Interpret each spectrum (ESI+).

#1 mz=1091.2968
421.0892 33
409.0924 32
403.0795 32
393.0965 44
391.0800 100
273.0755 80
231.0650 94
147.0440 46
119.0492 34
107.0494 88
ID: No confident match or formula. Eluted at 4.6 min.

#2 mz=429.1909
305.1375 16 C17H21O5+ (loss of C7H8O2)
293.1379 86 C16H21O5+ (loss of C8H8O2)
287.0913 81 C16H15O5+ (loss of C8H14O2)
275.1273 98 C16H19O4+ (loss of C8H10O3)
269.0812 23 C16H13O4+ (loss of C8H16O3)
247.1329 70 C15H19O3+ (loss of C9H10O4)
163.0383 22 C9H7O3+
151.0384 27 C8H7O3+
149.0597 26 C9H9O2+
107.0494 100 C7H7O+
ID: Ion formula probably C24H29O7+. Eluted at 4.7 min.

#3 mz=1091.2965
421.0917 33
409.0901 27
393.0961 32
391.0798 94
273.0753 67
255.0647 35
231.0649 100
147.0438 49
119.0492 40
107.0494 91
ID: No confident match or formula. Eluted at 4.7 min.

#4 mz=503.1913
323.1270 38 C20H19O4+ (loss of C6H12O6)
311.1278 25 C19H19O4+ (loss of C7H12O6)
291.1006 20 C19H15O3+
279.1018 12 C18H15O3+
199.0752 17 C13H11O2+
175.0751 52 C11H11O2+
163.0749 10 C10H11O2+
161.0596 15 C10H9O2+
137.0596 100 C8H9O2+
85.0288 15 C4H5O2+
ID: The ion is C26H31O10+. Eluted at 4.7 min.

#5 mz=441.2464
441.2456 100 precursor
312.1614 1
274.2411 1
263.1976 16 C15H28NaO2+ (loss of C6H10O6)
261.1826 7 C15H26NaO2+ (loss of C6H12O6)
203.0522 9 C6H12NaO6+
201.0368 13 C6H10NaO6+
167.1381 1
155.8777 1
ID: Ion C21H38NaO8+, likely [M+Na]+ of C21H38O8; structure open. Eluted at 4.9 min.

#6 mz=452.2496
259.0813 11
163.0600 17 C6H11O5+
145.0495 40 C6H9O4+
133.0495 34 C5H9O4+
127.0391 19 C6H7O3+
123.1169 100 C9H15+
115.0392 21 C5H7O3+
97.0288 28 C5H5O2+
85.0289 37 C4H5O2+
73.0290 30 C3H5O2+
ID: Ion C20H38NO10+, likely [M+NH4]+ of C20H34O10; structure open. Eluted at 4.9 min.

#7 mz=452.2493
259.0811 19
163.0599 27 C6H11O5+
145.0495 58 C6H9O4+
133.0494 54 C5H9O4+
127.0393 33 C6H7O3+
123.1170 100 C9H15+
115.0392 31 C5H7O3+
97.0288 42 C5H5O2+
85.0289 46 C4H5O2+
73.0290 38 C3H5O2+
ID: Ion C20H38NO10+, likely [M+NH4]+ of C20H34O10; structure open. Eluted at 4.9 min.

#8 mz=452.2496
163.0601 9 C6H11O5+
150.0762 8 C5H12NO4+
145.0496 19 C6H9O4+
133.0496 73 C5H9O4+
123.1170 100 C9H15+
115.0392 65 C5H7O3+
97.0288 27 C5H5O2+
87.0446 21 C4H7O2+
85.0289 21 C4H5O2+
69.0342 11 C4H5O+
ID: Ion C20H38NO10+, likely [M+NH4]+ of C20H34O10; structure open. Eluted at 4.9 min.

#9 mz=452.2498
150.0762 10 C5H12NO4+
145.0495 20 C6H9O4+
133.0496 71 C5H9O4+
127.0390 9 C6H7O3+
123.1170 100 C9H15+
115.0392 67 C5H7O3+
97.0288 26 C5H5O2+
87.0446 22 C4H7O2+
85.0289 19 C4H5O2+
69.0342 11 C4H5O+
ID: Ion C20H38NO10+, likely [M+NH4]+ of C20H34O10; structure open. Eluted at 5.0 min.

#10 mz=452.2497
163.0605 10 C6H11O5+
150.0761 7 C5H12NO4+
145.0496 18 C6H9O4+
133.0495 64 C5H9O4+
123.1170 100 C9H15+
115.0392 62 C5H7O3+
97.0286 19 C5H5O2+
87.0446 19 C4H7O2+
85.0289 17 C4H5O2+
69.0341 10 C4H5O+
ID: Ion C20H38NO10+, likely [M+NH4]+ of C20H34O10; structure open. Eluted at 5.0 min.

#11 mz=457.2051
457.2035 25 precursor
209.1535 100 C13H21O2+
191.1431 6 C13H19O+
165.1274 14 C11H17O+
151.1116 11 C10H15O+
149.1325 5 C11H17+
137.0959 8 C9H13O+
127.0391 7 C6H7O3+
109.0281 4
85.0290 7 C4H5O2+
ID: The ion is C22H33O10+. Eluted at 5.0 min.

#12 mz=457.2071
457.2045 4 precursor
209.1535 100 C13H21O2+
193.1589 3
191.1429 7 C13H19O+
165.1273 11 C11H17O+
151.1117 12 C10H15O+
149.1326 4
137.0961 7 C9H13O+
127.0389 6 C6H7O3+
85.0288 7 C4H5O2+
ID: The ion is C22H33O10+. Eluted at 5.0 min.

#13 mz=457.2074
209.1537 7 C13H21O2+
191.1430 73 C13H19O+
173.1324 7 C13H17+
149.1325 10 C11H17+
137.0961 47 C9H13O+
135.0804 5 C9H11O+
133.1012 100 C10H13+
127.0392 3
121.1013 3
107.0859 7 C8H11+
ID: The ion is C22H33O10+. Eluted at 5.0 min.

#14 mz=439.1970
203.0526 4
191.1429 54 C13H19O+
173.1326 7 C13H17+
149.1324 10 C11H17+
149.0960 6 C10H13O+
137.0961 46 C9H13O+
135.0805 5 C9H11O+
133.1012 100 C10H13+
121.1013 4 C9H13+
107.0857 9 C8H11+
ID: The ion is C22H31O9+. Eluted at 5.0 min.

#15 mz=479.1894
479.1886 100 precursor
435.1988 52 C21H32NaO8+ (loss of CO2)
417.1874 4 C21H30NaO7+ (loss of CH2O3)
393.1878 15 C19H30NaO7+ (loss of C3H2O3)
375.1779 2
289.0532 6 C9H14NaO9+ (loss of C13H18O)
271.0422 3 C9H12NaO8+
245.0631 2
231.1355 6 C13H20NaO2+
227.0525 1
ID: Ion C22H32NaO10+, likely [M+Na]+ of C22H32O10; structure open. Eluted at 5.0 min.
Structure candidates for C22H32O10 [M+Na]+, most likely first: CC1=CC(=O)CC(C)(C)C1C=CC(C)OC1OC(COC(=O)CC(=O)O)C(O)C(O)C1O (in silico), p=16%; other, p=84%

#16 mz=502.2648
280.2677 6
259.8887 6
219.1015 7 C13H15O3+
209.1537 20 C13H21O2+
191.1429 100 C13H19O+
149.1325 6 C11H17+
137.0958 23 C9H13O+
133.1012 70 C10H13+
95.9083 5
85.9080 7
ID: Ion C24H40NO10+, likely [M+NH4]+ of C24H36O10; structure open. Likely class: Fatty Acyls. Eluted at 5.0 min.

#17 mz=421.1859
410.4283 6
191.1429 65 C13H19O+
173.1328 8 C13H17+
169.1955 6
149.1317 7 C11H17+
137.0961 58 C9H13O+
133.1011 100 C10H13+
127.0393 19 C6H7O3+
109.0293 6 C6H5O2+
107.0859 11 C8H11+
ID: The ion is C22H29O8+. Eluted at 5.0 min.

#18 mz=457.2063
457.2005 25
209.1534 85 C13H21O2+
191.1430 100 C13H19O+
173.1319 14 C13H17+
163.1485 14 C12H19+
151.1117 39 C10H15O+
149.1321 11 C11H17+
133.1013 11 C10H13+
121.1015 11 C9H13+
95.0860 11 C7H11+
ID: Ion C22H33O10+, likely [M+H]+ of C22H32O10; structure open. Eluted at 5.1 min.
Structure candidates for C22H32O10 [M+H]+, most likely first: CC1=CC(=O)CC(C)(C)C1C=CC(C)OC1OC(COC(=O)CC(=O)O)C(O)C(O)C1O (in silico), p=14%; other, p=86%

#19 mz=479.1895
479.1878 100 precursor
435.1988 43 C21H32NaO8+ (loss of CO2)
393.1877 12 C19H30NaO7+ (loss of C3H2O3)
351.2177 4 C20H31O5+ (loss of C2HNaO5)
337.1566 7
337.1219 4
289.0518 4 C9H14NaO9+ (loss of C13H18O)
271.0419 5 C9H12NaO8+
231.1361 4 C13H20NaO2+
225.1955 4
ID: Ion C22H32NaO10+, likely [M+Na]+ of C22H32O10; structure open. Eluted at 5.1 min.
Structure candidates for C22H32O10 [M+Na]+, most likely first: CC1=CC(=O)CC(C)(C)C1C=CC(C)OC1OC(COC(=O)CC(=O)O)C(O)C(O)C1O (in silico), p=16%; other, p=84%

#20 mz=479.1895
479.1882 100 precursor
435.1984 51 C21H32NaO8+ (loss of CO2)
417.1869 2
393.1878 11 C19H30NaO7+ (loss of C3H2O3)
375.1775 3 C19H28NaO6+ (loss of C3H4O4)
289.0530 9 C9H14NaO9+ (loss of C13H18O)
271.0416 4 C9H12NaO8+
245.0616 4
231.1354 10 C13H20NaO2+
227.0532 1
ID: Ion C22H32NaO10+, likely [M+Na]+ of C22H32O10; structure open. Eluted at 5.2 min.
Structure candidates for C22H32O10 [M+Na]+, most likely first: CC1=CC(=O)CC(C)(C)C1C=CC(C)OC1OC(COC(=O)CC(=O)O)C(O)C(O)C1O (in silico), p=16%; other, p=84%

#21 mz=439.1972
191.1429 67 C13H19O+
173.1325 9 C13H17+
163.1482 4
149.1323 9 C11H17+
149.0959 7 C10H13O+
137.0960 41 C9H13O+
133.1012 100 C10H13+
127.0394 4
121.1014 5 C9H13+
107.0859 8 C8H11+
ID: The ion is C22H31O9+. Eluted at 5.2 min.

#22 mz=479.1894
479.1884 100 precursor
435.1987 43 C21H32NaO8+ (loss of CO2)
417.1891 4 C21H30NaO7+ (loss of CH2O3)
393.1872 10 C19H30NaO7+ (loss of C3H2O3)
369.1465 4
356.2028 4
289.0518 7 C9H14NaO9+ (loss of C13H18O)
271.0416 7 C9H12NaO8+
253.1880 4
231.1362 12 C13H20NaO2+
ID: Ion C22H32NaO10+, likely [M+Na]+ of C22H32O10; structure open. Eluted at 5.2 min.
Structure candidates for C22H32O10 [M+Na]+, most likely first: CC1=CC(=O)CC(C)(C)C1C=CC(C)OC1OC(COC(=O)CC(=O)O)C(O)C(O)C1O (in silico), p=16%; other, p=84%

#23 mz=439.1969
192.8005 7
191.1424 53 C13H19O+
173.1326 8 C13H17+
149.1328 14 C11H17+
145.0179 8
137.0960 60 C9H13O+
133.1013 100 C10H13+
107.0859 11 C8H11+
83.1110 6
78.9289 6
ID: The ion is C22H31O9+. Eluted at 5.2 min.

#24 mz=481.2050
481.2041 59 precursor
463.1932 100 C22H32NaO9+ (loss of H2O)
437.2121 13
419.2040 19 C21H32NaO7+ (loss of CH2O3)
395.2051 2
383.1473 5
289.0528 47 C9H14NaO9+ (loss of C13H20O)
287.0370 4 C9H12NaO9+ (loss of C13H22O)
245.0630 7 C8H14NaO7+
175.1481 3
ID: Ion C22H34NaO10+, likely [M+Na]+ of C22H34O10; structure open. Eluted at 5.2 min.
Structure candidates for C22H34O10 [M+Na]+, most likely first: CC1=CC(O)CC(C)(C)C1C=CC(C)OC1OC(COC(=O)CC(=O)O)C(O)C(O)C1O (in silico), p=10%; CC1=C(C=CC(C)O)C(C)(C)CC(OC2OC(COC(=O)CC(=O)O)C(O)C(O)C2O)C1 (in silico), p=4%; other, p=86%

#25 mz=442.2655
337.2025 18
241.0704 11 C11H13O6+
163.0600 22 C6H11O5+
145.0496 94 C6H9O4+
133.0494 61 C5H9O4+
127.0389 56 C6H7O3+
115.0391 47 C5H7O3+
97.0288 55 C5H5O2+
85.0289 100 C4H5O2+
73.0290 62 C3H5O2+
ID: Putatively 2-octoxy-6-[[(2S,3R,4S,5R)-3,4,5-trihydroxyoxan-2-yl]oxymethyl]oxane-3,4,5-triol (C19H36O10, [M+NH4]+): CCCCCCCCOC1OC(COC2OCC(O)C(O)C2O)C(O)C(O)C1O No standard was run, so an isomer is possible. Eluted at 5.3 min.

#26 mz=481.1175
383.1484 100 C22H23O6+ (loss of H2O4S)
368.1263 14 C21H20O6+•
351.1228 21 C21H19O5+ (loss of CH6O5S)
337.2053 9
323.1273 7 C20H19O4+ (loss of C2H6O6S)
319.0950 8
291.1016 12 C19H15O3+ (loss of C3H10O7S)
247.0962 23 C14H15O4+
229.0855 12 C14H13O3+
167.0705 8 C9H11O3+
ID: The ion is C22H25O10S+. Eluted at 5.3 min.

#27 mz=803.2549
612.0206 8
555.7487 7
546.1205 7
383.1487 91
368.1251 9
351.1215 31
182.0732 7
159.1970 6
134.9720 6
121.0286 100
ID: No annotation. Eluted at 5.3 min.

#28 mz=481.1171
481.1165 8 precursor
383.1483 100 C22H23O6+ (loss of H2O4S)
368.1251 17 C21H20O6+•
351.1220 20 C21H19O5+ (loss of CH6O5S)
336.0989 7
319.0956 9 C20H15O4+ (loss of C2H10O6S)
291.1012 11 C19H15O3+ (loss of C3H10O7S)
247.0961 16 C14H15O4+
229.0859 8 C14H13O3+
167.0708 8 C9H11O3+
ID: The ion is C22H25O10S+. Eluted at 5.3 min.

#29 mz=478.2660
149.1325 100 C11H17+
145.0494 6 C6H9O4+
133.0496 7 C5H9O4+
121.1013 37 C9H13+
115.0393 4 C5H7O3+
107.0858 57 C8H11+
97.0284 4 C5H5O2+
93.0703 31 C7H9+
85.0288 5 C4H5O2+
69.0706 11 C5H9+
ID: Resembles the [M+NH4]+ spectrum of Linalyl beta-vicianoside (C=CC(C)(CCC=C(C)C)OC1OC(COC2OCC(O)C(O)C2O)C(O)C(O)C1O, m/z 466.2647); the precursor differs by +C. 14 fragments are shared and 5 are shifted. Likely C22H36O10, observed as [M+NH4]+. Treat the relationship as a lead only. Eluted at 5.4 min.

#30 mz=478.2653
270.8319 6
163.0600 6 C6H11O5+
149.1325 100 C11H17+
145.0498 8 C6H9O4+
133.0493 10 C5H9O4+
121.1014 43 C9H13+
107.0857 42 C8H11+
93.0702 33 C7H9+
85.0289 5 C4H5O2+
69.0705 13 C5H9+
ID: Ion C22H40NO10+, likely [M+NH4]+ of C22H36O10; structure open. Eluted at 5.4 min.

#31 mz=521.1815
383.1486 100 C22H23O6+ (loss of C7H6O3)
368.1248 17 C21H20O6+•
351.1221 19 C21H19O5+ (loss of C8H10O4)
337.2163 9
323.1267 11 C20H19O4+ (loss of C9H10O5)
291.1013 12 C19H15O3+
231.1013 7 C14H15O3+
229.0864 17 C14H13O3+
167.0704 9 C9H11O3+
121.0286 46 C7H5O2+
ID: The ion is C29H29O9+. Eluted at 5.4 min.

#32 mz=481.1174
481.1162 7 precursor
383.1487 100 C22H23O6+ (loss of H2O4S)
368.1249 19 C21H20O6+•
353.1035 7 C20H17O6+ (loss of C2H8O4S)
351.1222 17 C21H19O5+ (loss of CH6O5S)
323.1306 7
319.0961 8 C20H15O4+ (loss of C2H10O6S)
291.1016 9 C19H15O3+ (loss of C3H10O7S)
247.0958 24 C14H15O4+
229.0858 14 C14H13O3+
ID: The ion is C22H25O10S+. Eluted at 5.4 min.

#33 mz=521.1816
383.1485 100 C22H23O6+ (loss of C7H6O3)
368.1249 17 C21H20O6+•
351.1223 14 C21H19O5+ (loss of C8H10O4)
323.1268 7 C20H19O4+ (loss of C9H10O5)
319.0963 9 C20H15O4+
291.1012 10 C19H15O3+
231.1016 6 C14H15O3+
229.0860 13 C14H13O3+
167.0700 9 C9H11O3+
121.0285 41 C7H5O2+
ID: The ion is C29H29O9+. Eluted at 5.4 min.

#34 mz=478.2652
337.2346 5
337.1983 6
149.1325 100 C11H17+
133.0493 18 C5H9O4+
121.1012 37 C9H13+
115.0393 12 C5H7O3+
107.0858 58 C8H11+
93.0702 36 C7H9+
87.0445 4 C4H7O2+
69.0706 14 C5H9+
ID: Ion C22H40NO10+, likely [M+NH4]+ of C22H36O10; structure open. Eluted at 5.4 min.

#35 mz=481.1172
481.1155 7 precursor
383.1485 100 C22H23O6+ (loss of H2O4S)
368.1256 19 C21H20O6+•
351.1222 15 C21H19O5+ (loss of CH6O5S)
323.1273 10 C20H19O4+ (loss of C2H6O6S)
319.0965 8 C20H15O4+ (loss of C2H10O6S)
291.1010 12 C19H15O3+ (loss of C3H10O7S)
263.1062 6 C18H15O2+
247.0965 19 C14H15O4+
229.0858 14 C14H13O3+
ID: The ion is C22H25O10S+. Eluted at 5.4 min.

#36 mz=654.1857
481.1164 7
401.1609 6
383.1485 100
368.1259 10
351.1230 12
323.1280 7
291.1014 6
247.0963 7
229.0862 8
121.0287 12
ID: Unassigned. Eluted at 5.4 min.

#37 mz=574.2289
401.1599 6 C22H25O7+ (loss of C7H11NO4)
383.1485 100 C22H23O6+ (loss of C7H13NO5)
368.1261 10
351.1217 15 C21H19O5+
337.1991 8
323.1274 6 C20H19O4+
229.0849 9 C14H13O3+
217.0860 8 C13H13O3+
167.0699 17 C9H11O3+
121.0289 20 C7H5O2+
ID: Ion C29H36NO11+, likely [M+NH4]+ of C29H32O11; structure open. Eluted at 5.4 min.
Structure candidates for C29H32O11 [M+NH4]+, most likely first: SP(8-8)S, COc1cc(C(O)C2COC(c3cc(OC)c(O)c(OC)c3)C2COC(=O)c2ccc(O)cc2)cc(OC)c1O, p=25%; other, p=75%

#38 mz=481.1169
481.1159 6 precursor
383.1485 100 C22H23O6+ (loss of H2O4S)
368.1250 18 C21H20O6+•
351.1221 13 C21H19O5+ (loss of CH6O5S)
323.1276 9 C20H19O4+ (loss of C2H6O6S)
319.0962 8 C20H15O4+ (loss of C2H10O6S)
291.1013 11 C19H15O3+ (loss of C3H10O7S)
263.1064 7 C18H15O2+
247.0962 20 C14H15O4+
229.0858 13 C14H13O3+
ID: The ion is C22H25O10S+. Eluted at 5.4 min.

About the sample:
Species: Goeppertia zebrina
Acquired on: Orbitrap Fusion
Material: leaf
Setting: botanical garden, adult live plants
Data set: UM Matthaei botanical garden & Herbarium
Tags: Plant peptides
